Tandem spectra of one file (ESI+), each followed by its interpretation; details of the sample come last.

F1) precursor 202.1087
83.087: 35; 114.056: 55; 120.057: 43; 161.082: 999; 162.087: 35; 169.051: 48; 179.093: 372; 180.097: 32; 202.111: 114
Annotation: The ion is C10H12N5+. Observed at 5 s.
Peak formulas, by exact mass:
- 120.057 C6H6N3+ (C4H6N2 lost)
- 161.082 C8H9N4+ (C2H3N lost)

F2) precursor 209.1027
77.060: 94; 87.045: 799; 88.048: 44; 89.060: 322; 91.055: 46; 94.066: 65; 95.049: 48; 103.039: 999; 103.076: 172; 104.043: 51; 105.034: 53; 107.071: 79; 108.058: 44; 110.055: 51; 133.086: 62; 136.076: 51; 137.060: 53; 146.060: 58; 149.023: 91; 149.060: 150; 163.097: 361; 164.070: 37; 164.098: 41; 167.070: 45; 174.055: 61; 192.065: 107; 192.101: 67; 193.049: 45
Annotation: The ion is C8H17O6+. Observed at 37 s.
Peak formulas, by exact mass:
- 77.060 C3H9O2+
- 87.045 C4H7O2+
- 89.060 C4H9O2+
- 91.055 C7H7+
- 95.049 C6H7O+
- 103.039 C4H7O3+
- 103.076 C5H11O2+
- 105.034 C7H5O+
- 107.071 C4H11O3+
- 133.086 C6H13O3+ (C2H4O3 lost)
- 137.060 C8H9O2+ (H8O4 lost)
- 163.097 C7H15O4+ (CH2O2 lost)

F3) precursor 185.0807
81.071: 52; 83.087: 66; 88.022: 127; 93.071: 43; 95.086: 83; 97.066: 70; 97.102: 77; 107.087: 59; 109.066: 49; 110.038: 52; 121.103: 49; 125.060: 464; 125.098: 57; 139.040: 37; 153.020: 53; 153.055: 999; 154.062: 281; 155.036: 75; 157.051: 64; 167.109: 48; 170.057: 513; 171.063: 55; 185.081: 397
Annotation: Likely formula C9H12O4 ([M+H]+, ion C9H13O4+). Likely class: Phenols. Observed at 3 s.
Peak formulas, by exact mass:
- 95.086 C7H11+ (C2H2O4 lost)
- 125.060 C7H9O2+ (C2H4O2 lost)
- 153.055 C8H9O3+ (CH4O lost)
- 154.062 C8H10O3+•
- 170.057 C8H10O4+•
- 185.081 precursor

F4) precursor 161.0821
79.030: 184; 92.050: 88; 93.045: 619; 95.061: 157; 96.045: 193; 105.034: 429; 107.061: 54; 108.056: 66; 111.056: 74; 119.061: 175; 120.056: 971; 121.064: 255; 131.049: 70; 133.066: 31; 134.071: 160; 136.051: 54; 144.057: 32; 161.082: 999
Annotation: The ion is C8H9N4+. Observed at 3 s.
Peak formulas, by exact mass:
- 79.030 C4H3N2+ (C4H6N2 lost)
- 92.050 C6H6N+ (C2H3N3 lost)
- 93.045 C5H5N2+ (C3H4N2 lost)
- 95.061 C5H7N2+ (C3H2N2 lost)
- 107.061 C6H7N2+ (C2H2N2 lost)
- 108.056 C5H6N3+ (C3H3N lost)
- 119.061 C7H7N2+ (CH2N2 lost)
- 120.056 C6H6N3+ (C2H3N lost)
- 121.064 C6H7N3+•
- 134.071 C7H8N3+ (HCN lost)
- 161.082 precursor

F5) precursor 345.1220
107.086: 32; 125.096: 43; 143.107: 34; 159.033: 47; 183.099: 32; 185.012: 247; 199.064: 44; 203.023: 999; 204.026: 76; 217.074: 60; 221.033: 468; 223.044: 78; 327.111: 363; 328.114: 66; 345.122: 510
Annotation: Unknown. Observed at 58 s.

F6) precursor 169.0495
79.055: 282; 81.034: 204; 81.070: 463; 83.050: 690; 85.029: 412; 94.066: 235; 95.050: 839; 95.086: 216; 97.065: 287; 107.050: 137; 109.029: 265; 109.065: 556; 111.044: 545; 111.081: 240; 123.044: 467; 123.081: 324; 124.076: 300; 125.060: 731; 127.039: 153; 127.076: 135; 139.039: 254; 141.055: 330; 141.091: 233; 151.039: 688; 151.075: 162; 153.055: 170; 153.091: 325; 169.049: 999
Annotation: The ion is C8H9O4+. Observed at 39 s.
Peak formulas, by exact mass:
- 79.055 C6H7+ (C2H2O4 lost)
- 81.034 C5H5O+ (C3H4O3 lost)
- 81.070 C6H9+ (C2O4 lost)
- 83.050 C5H7O+ (C3H2O3 lost)
- 85.029 C4H5O2+ (C4H4O2 lost)
- 95.050 C6H7O+ (C2H2O3 lost)
- 97.065 C6H9O+ (C2O3 lost)
- 107.050 C7H7O+ (CH2O3 lost)
- 109.029 C6H5O2+ (C2H4O2 lost)
- 111.044 C6H7O2+ (C2H2O2 lost)
- 123.044 C7H7O2+ (CH2O2 lost)
- 125.060 C7H9O2+ (CO2 lost)
- 127.039 C6H7O3+ (C2H2O lost)
- 139.039 C7H7O3+ (CH2O lost)
- 141.055 C7H9O3+ (CO lost)
- 151.039 C8H7O3+ (H2O lost)
- 169.049 precursor

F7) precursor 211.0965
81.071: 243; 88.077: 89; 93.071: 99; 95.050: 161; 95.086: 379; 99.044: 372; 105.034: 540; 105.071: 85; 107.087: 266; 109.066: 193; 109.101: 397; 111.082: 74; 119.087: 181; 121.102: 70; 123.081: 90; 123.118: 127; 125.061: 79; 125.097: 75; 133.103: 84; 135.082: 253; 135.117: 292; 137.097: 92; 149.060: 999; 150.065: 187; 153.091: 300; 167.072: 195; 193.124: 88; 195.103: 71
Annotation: The ion is C11H15O4+. Observed at 5 s.
Peak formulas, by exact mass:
- 95.086 C7H11+
- 99.044 C5H7O2+
- 105.034 C7H5O+
- 109.101 C8H13+
- 123.081 C8H11O+ (C3H4O3 lost)
- 123.118 C9H15+ (C2O4 lost)
- 137.097 C9H13O+ (C2H2O3 lost)
- 149.060 C9H9O2+ (C2H6O2 lost)
- 153.091 C9H13O2+ (C2H2O2 lost)
Structure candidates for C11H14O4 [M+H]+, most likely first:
- 2-(2-Hydroxyethoxy)ethyl benzoate, O=C(OCCOCCO)c1ccccc1 16%
- none of these 84%

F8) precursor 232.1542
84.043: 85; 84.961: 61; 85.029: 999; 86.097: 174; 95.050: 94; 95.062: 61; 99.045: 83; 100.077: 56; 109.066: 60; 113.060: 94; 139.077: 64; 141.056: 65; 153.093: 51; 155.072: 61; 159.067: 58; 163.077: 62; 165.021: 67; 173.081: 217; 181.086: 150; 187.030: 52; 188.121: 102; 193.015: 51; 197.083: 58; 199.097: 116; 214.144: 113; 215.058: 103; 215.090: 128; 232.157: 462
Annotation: The ion is C11H22NO4+. Observed at 49 s.
Peak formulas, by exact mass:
- 85.029 C4H5O2+
- 86.097 C5H12N+
- 95.050 C6H7O+
- 99.045 C5H7O2+
- 113.060 C6H9O2+
- 173.081 C8H13O4+ (C3H9N lost)
- 214.144 C11H20NO3+ (H2O lost)

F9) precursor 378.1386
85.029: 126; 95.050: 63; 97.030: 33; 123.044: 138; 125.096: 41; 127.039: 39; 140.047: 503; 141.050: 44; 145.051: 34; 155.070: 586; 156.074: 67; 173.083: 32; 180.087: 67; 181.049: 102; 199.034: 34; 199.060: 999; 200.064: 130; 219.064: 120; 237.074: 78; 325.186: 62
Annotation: [M+NH4]+ of C15H20O10: Glucosyringic acid, COc1cc(C(=O)O)cc(OC)c1OC1OC(CO)C(O)C(O)C1O, or an isomer much like it. Likely class: Tannins. Observed at 60 s.
Peak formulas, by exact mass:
- 85.029 C4H5O2+
- 95.050 C6H7O+
- 123.044 C7H7O2+
- 125.096 C8H13O+
- 140.047 C7H8O3+•
- 155.070 C8H11O3+
- 180.087 C6H14NO5+
- 181.049 C9H9O4+
- 199.060 C9H11O5+
Structure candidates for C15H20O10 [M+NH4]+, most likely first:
- Glucosyringic acid, COc1cc(C(=O)O)cc(OC)c1OC1OC(CO)C(O)C(O)C1O 40%
- Benzoic acid + 1O, 2MeO, O-Hex, COc1cc(C(=O)OC2OC(CO)C(O)C(O)C2O)cc(OC)c1O 12%
- none of these 48%

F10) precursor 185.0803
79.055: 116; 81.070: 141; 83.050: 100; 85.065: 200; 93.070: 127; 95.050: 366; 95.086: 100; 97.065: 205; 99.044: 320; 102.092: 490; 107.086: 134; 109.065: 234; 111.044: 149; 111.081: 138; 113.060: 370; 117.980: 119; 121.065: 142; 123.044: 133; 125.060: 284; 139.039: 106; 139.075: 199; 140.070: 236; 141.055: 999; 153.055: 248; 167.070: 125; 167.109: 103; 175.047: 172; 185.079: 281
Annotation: Likely formula C9H12O4 ([M+H]+, ion C9H13O4+). Observed at 35 s.
Peak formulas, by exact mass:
- 79.055 C6H7+
- 81.070 C6H9+
- 83.050 C5H7O+
- 85.065 C5H9O+
- 93.070 C7H9+ (C2H4O4 lost)
- 95.050 C6H7O+ (C3H6O3 lost)
- 95.086 C7H11+ (C2H2O4 lost)
- 97.065 C6H9O+ (C3H4O3 lost)
- 99.044 C5H7O2+ (C4H6O2 lost)
- 107.086 C8H11+ (CH2O4 lost)
- 109.065 C7H9O+ (C2H4O3 lost)
- 111.044 C6H7O2+ (C3H6O2 lost)
- 111.081 C7H11O+ (C2H2O3 lost)
- 113.060 C6H9O2+ (C3H4O2 lost)
- 121.065 C8H9O+ (CH2O2 + H2O lost)
- 123.044 C7H7O2+ (C2H6O2 lost)
- 125.060 C7H9O2+ (C2H4O2 lost)
- 139.039 C7H7O3+ (C2H6O lost)
- 139.075 C8H11O2+ (CH2O2 lost)
- 141.055 C7H9O3+ (C2H4O lost)
- 153.055 C8H9O3+ (CH4O lost)
- 167.070 C9H11O3+ (H2O lost)
- 185.079 precursor

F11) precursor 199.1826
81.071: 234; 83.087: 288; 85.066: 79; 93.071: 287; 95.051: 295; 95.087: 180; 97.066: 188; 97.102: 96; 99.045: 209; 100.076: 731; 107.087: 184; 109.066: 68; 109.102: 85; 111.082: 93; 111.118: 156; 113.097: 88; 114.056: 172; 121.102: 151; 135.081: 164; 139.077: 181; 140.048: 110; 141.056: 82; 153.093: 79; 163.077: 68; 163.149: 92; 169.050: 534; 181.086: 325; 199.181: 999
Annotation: No confident match or formula. Observed at 20 s.

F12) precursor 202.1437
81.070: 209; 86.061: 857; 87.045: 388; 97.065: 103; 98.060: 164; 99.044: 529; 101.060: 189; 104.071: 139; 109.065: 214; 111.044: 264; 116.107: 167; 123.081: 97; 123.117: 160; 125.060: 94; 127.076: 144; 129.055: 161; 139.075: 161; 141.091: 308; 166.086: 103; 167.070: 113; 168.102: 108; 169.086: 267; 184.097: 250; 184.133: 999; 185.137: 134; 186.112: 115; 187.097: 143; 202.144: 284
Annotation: Likely formula C10H19NO3 ([M+H]+, ion C10H20NO3+). Observed at 51 s.
Peak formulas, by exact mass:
- 81.070 C6H9+
- 86.061 C4H8NO+
- 87.045 C4H7O2+
- 97.065 C6H9O+
- 98.060 C5H8NO+
- 99.044 C5H7O2+
- 101.060 C5H9O2+
- 104.071 C4H10NO2+ (C6H10O lost)
- 109.065 C7H9O+ (C3H11NO2 lost)
- 111.044 C6H7O2+ (C4H13NO lost)
- 116.107 C6H14NO+ (C4H6O2 lost)
- 123.081 C8H11O+ (C2H9NO2 lost)
- 123.117 C9H15+ (CH5NO3 lost)
- 125.060 C7H9O2+ (C3H11NO lost)
- 127.076 C7H11O2+ (C3H9NO lost)
- 129.055 C6H9O3+ (C4H11N lost)
- 139.075 C8H11O2+ (C2H9NO lost)
- 141.091 C8H13O2+ (C2H7NO lost)
- 168.102 C9H14NO2+ (CH6O lost)
- 184.133 C10H18NO2+ (H2O lost)
- 186.112 C9H16NO3+ (CH4 lost)
- 202.144 precursor

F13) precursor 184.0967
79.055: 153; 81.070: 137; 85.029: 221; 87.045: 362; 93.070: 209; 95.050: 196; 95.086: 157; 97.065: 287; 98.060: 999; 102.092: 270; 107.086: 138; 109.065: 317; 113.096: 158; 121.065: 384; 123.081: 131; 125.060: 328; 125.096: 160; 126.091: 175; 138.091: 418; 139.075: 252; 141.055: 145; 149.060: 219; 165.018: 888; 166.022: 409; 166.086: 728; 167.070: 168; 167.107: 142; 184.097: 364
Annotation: The ion is C9H14NO3+. Observed at 48 s.
Peak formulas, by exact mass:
- 79.055 C6H7+
- 81.070 C6H9+
- 85.029 C4H5O2+ (C5H9NO lost)
- 87.045 C4H7O2+ (C5H7NO lost)
- 93.070 C7H9+ (C2H5NO3 lost)
- 95.050 C6H7O+ (C3H7NO2 lost)
- 95.086 C7H11+ (C2H3NO3 lost)
- 97.065 C6H9O+ (C3H5NO2 lost)
- 98.060 C5H8NO+ (C4H6O2 lost)
- 102.092 C5H12NO+ (C4H2O2 lost)
- 107.086 C8H11+ (CH3NO3 lost)
- 109.065 C7H9O+ (C2H5NO2 lost)
- 113.096 C7H13O+ (C2HNO2 lost)
- 121.065 C8H9O+ (CH5NO2 lost)
- 123.081 C8H11O+ (CH3NO2 lost)
- 125.060 C7H9O2+ (C2H5NO lost)
- 125.096 C8H13O+ (CHNO2 lost)
- 126.091 C7H12NO+ (C2H2O2 lost)
- 138.091 C8H12NO+ (CH2O2 lost)
- 139.075 C8H11O2+ (CH3NO lost)
- 141.055 C7H9O3+ (C2H5N lost)
- 149.060 C9H9O2+ (H2O + NH3 lost)
- 166.086 C9H12NO2+ (H2O lost)
- 167.070 C9H11O3+ (NH3 lost)
- 184.097 precursor

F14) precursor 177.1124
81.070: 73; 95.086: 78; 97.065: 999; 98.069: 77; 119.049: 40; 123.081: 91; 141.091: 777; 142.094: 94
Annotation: Likely formula C8H16O4 ([M+H]+, ion C8H17O4+). Observed at 45 s.
Peak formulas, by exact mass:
- 81.070 C6H9+ (C2H8O4 lost)
- 95.086 C7H11+ (CH6O4 lost)
- 97.065 C6H9O+ (C2H8O3 lost)
- 123.081 C8H11O+ (3 H2O lost)
- 141.091 C8H13O2+ (2 H2O lost)
Structure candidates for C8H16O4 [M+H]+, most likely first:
- CC(O)C1(O)CCC(O)OC1C (in silico) 18%
- 2,3-Dihydropyrenophorolic acid, CC(O)CCC(O)CCC(=O)O 4%
- none of these 78%

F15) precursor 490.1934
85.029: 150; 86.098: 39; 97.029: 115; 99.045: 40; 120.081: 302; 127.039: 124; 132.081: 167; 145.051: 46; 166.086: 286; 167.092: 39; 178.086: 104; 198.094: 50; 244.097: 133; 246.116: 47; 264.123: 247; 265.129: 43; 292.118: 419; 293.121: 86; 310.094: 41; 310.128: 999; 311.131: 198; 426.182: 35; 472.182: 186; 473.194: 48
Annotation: Likely formula C21H31NO12 ([M+H]+, ion C21H32NO12+). Likely class: Carboxylic acids and derivatives. Observed at 34 s.
Peak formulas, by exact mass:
- 85.029 C4H5O2+
- 97.029 C5H5O2+
- 120.081 C8H10N+
- 127.039 C6H7O3+
- 132.081 C9H10N+
- 166.086 C9H12NO2+
- 178.086 C10H12NO2+
- 244.097 C14H14NO3+
- 264.123 C14H18NO4+
- 292.118 C15H18NO5+
- 310.128 C15H20NO6+
- 472.182 C21H30NO11+ (H2O lost)
Structure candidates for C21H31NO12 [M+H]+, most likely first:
- O=C(O)C(Cc1ccccc1)NCC1(O)OCC(O)C(OC2OC(CO)C(O)C(O)C2O)C1O 24%
- O=C(O)C(Cc1ccccc1)NCC1(O)OC(CO)C(OC2OC(CO)C(O)C(O)C2O)C1O (in silico) 6%
- none of these 70%

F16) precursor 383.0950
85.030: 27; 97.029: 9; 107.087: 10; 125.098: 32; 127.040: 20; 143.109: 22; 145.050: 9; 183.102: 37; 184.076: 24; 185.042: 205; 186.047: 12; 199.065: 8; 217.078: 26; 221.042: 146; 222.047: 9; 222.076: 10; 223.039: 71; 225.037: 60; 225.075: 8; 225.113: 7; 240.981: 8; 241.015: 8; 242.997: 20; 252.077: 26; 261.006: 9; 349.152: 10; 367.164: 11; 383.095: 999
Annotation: Likely formula C15H20O10 ([M+Na]+, ion C15H20NaO10+). Observed at 59 s.
Peak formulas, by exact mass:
- 97.029 C5H5O2+
- 145.050 C6H9O4+
- 183.102 C10H15O3+
- 185.042 C6H10NaO5+
- 221.042 C9H10NaO5+
- 225.037 C8H10NaO6+
- 383.095 precursor
Structure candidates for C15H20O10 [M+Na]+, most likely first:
- Glucosyringic acid, COc1cc(C(=O)O)cc(OC)c1OC1OC(CO)C(O)C(O)C1O 6%
- Benzoic acid + 1O, 2MeO, O-Hex, COc1cc(C(=O)OC2OC(CO)C(O)C(O)C2O)cc(OC)c1O 6%
- none of these 88%

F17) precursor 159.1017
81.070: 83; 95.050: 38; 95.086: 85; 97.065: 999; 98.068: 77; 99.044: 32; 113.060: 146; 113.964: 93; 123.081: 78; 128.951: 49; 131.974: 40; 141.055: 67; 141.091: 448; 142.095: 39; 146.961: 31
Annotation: Likely formula C8H14O3 ([M+H]+, ion C8H15O3+). Observed at 46 s.
Peak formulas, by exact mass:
- 81.070 C6H9+ (C2H6O3 lost)
- 95.086 C7H11+ (CH2O2 + H2O lost)
- 97.065 C6H9O+ (C2H6O2 lost)
- 113.060 C6H9O2+ (C2H6O lost)
- 123.081 C8H11O+ (2 H2O lost)
- 141.091 C8H13O2+ (H2O lost)

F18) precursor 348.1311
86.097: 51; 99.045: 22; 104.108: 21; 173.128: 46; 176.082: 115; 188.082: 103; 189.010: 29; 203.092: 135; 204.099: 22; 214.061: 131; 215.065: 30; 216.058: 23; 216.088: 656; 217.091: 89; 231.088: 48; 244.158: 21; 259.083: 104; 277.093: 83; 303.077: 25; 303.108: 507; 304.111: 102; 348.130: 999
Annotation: [M+H]+ of C15H17N5O5: Kinetin Riboside, OCC1OC(n2cnc3c(NCc4ccco4)ncnc32)C(O)C1O, or an isomer much like it. Observed at 33 s.
Peak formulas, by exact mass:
- 86.097 C5H12N+
- 176.082 C9H10N3O+
- 188.082 C10H10N3O+
- 214.061 C11H8N3O2+
- 216.088 C10H10N5O+
- 231.088 C11H11N4O2+
- 259.083 C12H11N4O3+ (C3H7NO2 lost)
- 277.093 C12H13N4O4+ (C3H5NO lost)
- 303.108 C14H15N4O4+ (CH3NO lost)
- 348.130 precursor
Structure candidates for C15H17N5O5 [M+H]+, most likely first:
- Kinetin Riboside, OCC1OC(n2cnc3c(NCc4ccco4)ncnc32)C(O)C1O 48%
- CC#Cc1nc(N)c2c(C(N)=O)cn(C3OC(CO)C(O)C3O)c2n1 6%
- none of these 46%

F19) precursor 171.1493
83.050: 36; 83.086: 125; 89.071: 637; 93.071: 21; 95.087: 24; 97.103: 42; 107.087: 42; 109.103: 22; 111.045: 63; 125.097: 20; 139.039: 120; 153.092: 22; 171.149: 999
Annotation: Likely formula C9H18N2O ([M+H]+, ion C9H19N2O+). Observed at 14 s.
Peak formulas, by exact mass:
- 83.050 C5H7O+ (C4H12N2 lost)
- 83.086 C6H11+ (C3H8N2O lost)
- 89.071 C3H9N2O+ (C6H10 lost)
- 171.149 precursor
Structure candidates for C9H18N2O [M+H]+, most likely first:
- 3-Cyclohexyl-1,1-dimethylurea, CN(C)C(=O)NC1CCCCC1 25%
- 1-Cyclohexyl-3-ethylurea, CCNC(=O)NC1CCCCC1 5%
- none of these 70%

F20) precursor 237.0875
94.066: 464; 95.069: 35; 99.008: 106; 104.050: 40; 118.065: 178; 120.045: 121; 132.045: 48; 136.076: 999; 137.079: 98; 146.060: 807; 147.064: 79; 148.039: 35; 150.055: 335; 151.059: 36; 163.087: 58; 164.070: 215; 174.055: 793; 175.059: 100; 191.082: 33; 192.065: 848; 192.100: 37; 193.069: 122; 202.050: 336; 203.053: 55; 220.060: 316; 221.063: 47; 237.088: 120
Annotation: Level 2: Formylkynurenine | C11H12N2O4 | [M+H]+ | NC(CC(=O)c1ccccc1NC=O)C(=O)O. Belongs to Organic oxygen compounds > Organooxygen compounds. Observed at 37 s.
Peak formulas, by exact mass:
- 94.066 C6H8N+
- 99.008 C4H3O3+
- 104.050 C7H6N+
- 118.065 C8H8N+
- 120.045 C7H6NO+ (piece *c1ccccc1NC=O)
- 132.045 C8H6NO+
- 136.076 C8H10NO+
- 146.060 C9H8NO+ (C2H5NO3 lost)
- 148.039 C8H6NO2+ (piece *C(=O)c1ccccc1NC=O)
- 150.055 C8H8NO2+ (piece *C(=O)c1ccccc1NC=O)
- 163.087 C9H11N2O+ (C2H2O3 lost)
- 164.070 C9H10NO2+ (piece *CC(=O)c1ccccc1NC=O)
- 174.055 C10H8NO2+ (CH5NO2 lost)
- 191.082 C10H11N2O2+ (CH2O2 lost)
- 192.065 C10H10NO3+ (CH3NO lost)
- 202.050 C11H8NO3+ (H2O + NH3 lost)
- 220.060 C11H10NO4+ (NH3 lost)
- 237.088 precursor

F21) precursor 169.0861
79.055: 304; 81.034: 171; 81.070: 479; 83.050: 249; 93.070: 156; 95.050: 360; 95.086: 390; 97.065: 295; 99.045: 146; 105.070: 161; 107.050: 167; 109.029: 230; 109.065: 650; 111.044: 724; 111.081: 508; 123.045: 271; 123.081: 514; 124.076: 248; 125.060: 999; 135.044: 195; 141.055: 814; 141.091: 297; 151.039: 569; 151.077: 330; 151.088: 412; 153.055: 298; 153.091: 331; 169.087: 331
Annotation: The ion is C9H13O3+. Observed at 48 s.
Peak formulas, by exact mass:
- 79.055 C6H7+ (C3H6O3 lost)
- 81.034 C5H5O+ (C4H8O2 lost)
- 81.070 C6H9+ (C3H4O3 lost)
- 83.050 C5H7O+ (C4H6O2 lost)
- 93.070 C7H9+ (C2H4O3 lost)
- 95.050 C6H7O+ (C3H6O2 lost)
- 95.086 C7H11+ (C2H2O3 lost)
- 97.065 C6H9O+ (C3H4O2 lost)
- 99.045 C5H7O2+ (C4H6O lost)
- 105.070 C8H9+ (CH2O2 + H2O lost)
- 107.050 C7H7O+ (C2H6O2 lost)
- 109.029 C6H5O2+ (C3H8O lost)
- 109.065 C7H9O+ (C2H4O2 lost)
- 111.044 C6H7O2+ (C3H6O lost)
- 111.081 C7H11O+ (C2H2O2 lost)
- 123.045 C7H7O2+ (C2H6O lost)
- 123.081 C8H11O+ (CH2O2 lost)
- 125.060 C7H9O2+ (C2H4O lost)
- 135.044 C8H7O2+ (CH6O lost)
- 141.055 C7H9O3+ (C2H4 lost)
- 141.091 C8H13O2+ (CO lost)
- 153.055 C8H9O3+ (CH4 lost)
- 169.087 precursor

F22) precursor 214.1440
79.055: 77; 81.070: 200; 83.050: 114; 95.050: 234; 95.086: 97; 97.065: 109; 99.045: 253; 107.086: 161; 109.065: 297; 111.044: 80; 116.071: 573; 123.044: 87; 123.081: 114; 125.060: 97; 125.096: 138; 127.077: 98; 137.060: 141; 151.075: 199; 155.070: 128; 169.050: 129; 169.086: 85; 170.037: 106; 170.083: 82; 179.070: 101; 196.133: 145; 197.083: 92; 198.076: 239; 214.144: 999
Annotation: The ion is C11H20NO3+. Observed at 37 s.
Peak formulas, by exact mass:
- 79.055 C6H7+
- 81.070 C6H9+
- 83.050 C5H7O+
- 95.050 C6H7O+
- 95.086 C7H11+
- 97.065 C6H9O+
- 99.045 C5H7O2+
- 107.086 C8H11+
- 109.065 C7H9O+
- 111.044 C6H7O2+
- 123.081 C8H11O+ (C3H9NO2 lost)
- 125.060 C7H9O2+ (C4H11NO lost)
- 125.096 C8H13O+ (C3H7NO2 lost)
- 137.060 C8H9O2+ (C3H11NO lost)
- 151.075 C9H11O2+ (C2H9NO lost)
- 155.070 C8H11O3+ (C3H9N lost)
- 169.086 C9H13O3+ (C2H7N lost)
- 196.133 C11H18NO2+ (H2O lost)
- 214.144 precursor

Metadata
Listed for the study as a whole: Homo sapiens, environmental samples
Instrument: Orbitrap (Q-Exactive)
Preparation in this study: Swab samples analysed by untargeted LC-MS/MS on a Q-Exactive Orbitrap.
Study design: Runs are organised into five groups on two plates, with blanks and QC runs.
This injection: material: swab
